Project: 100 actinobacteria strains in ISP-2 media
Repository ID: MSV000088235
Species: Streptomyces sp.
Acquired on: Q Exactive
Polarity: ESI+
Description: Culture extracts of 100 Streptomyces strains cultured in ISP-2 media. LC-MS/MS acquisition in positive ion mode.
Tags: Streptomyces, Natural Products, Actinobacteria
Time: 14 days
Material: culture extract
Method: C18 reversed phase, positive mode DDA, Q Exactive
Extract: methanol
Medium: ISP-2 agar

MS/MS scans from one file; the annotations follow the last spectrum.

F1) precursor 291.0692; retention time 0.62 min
short (up to 15%) | 250.9550, 245.9498, 227.9389, 127.0950, 126.0916
medium (15 to 50%) | 185.0425 [C6H10NaO5+], 129.0161 [C3H6NaO4+]
tall (over 50%) | 291.0693 [precursor]
F2) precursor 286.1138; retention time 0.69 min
short (up to 15%) | 146.0532, 109.0287 [C6H5O2+], 107.0341 [C3H7O4+]
medium (15 to 50%) | 163.0605 [C6H11O5+], 127.0393 [C6H7O3+]
tall (over 50%) | 145.0499 [C6H9O4+]
F3) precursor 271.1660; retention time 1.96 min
short (up to 15%) | 271.1657 [precursor], 212.1285 [C11H18NO3+ (loss of C2H5NO)], 211.1446 [C11H19N2O2+ (loss of C2H4O2)], 145.1338 [C7H17N2O+]
medium (15 to 50%) | 253.1552 [C13H21N2O3+ (loss of H2O)]
tall (over 50%) | 128.1072 [C7H14NO+]

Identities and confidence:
F1 (291.0692): Ion C9H16NaO9+, likely [M+Na]+ of C9H16O9; structure open. Estimated probability 0.98.
Candidates for C9H16O9 [M+Na]+, with the chance of each: 2-(beta-mannosyl)-glyceric acid, O=C(O)C(CO)OC1OC(CO)C(O)C(O)C1O (19%); beta-mannosylglycerate, O=C(OC1OC(CO)C(O)C(O)C1O)C(O)CO (14%); O=C(OCC(O)COC(=O)C(O)CO)C(O)CO (4%); not listed (63%)
F2 (286.1138): Ion C9H20NO9+, likely [M+NH4]+ of C9H16O9; structure open. Estimated probability 0.99.
F3 (271.1660): Formula only (level 4): C13H22N2O4, [M+H]+.
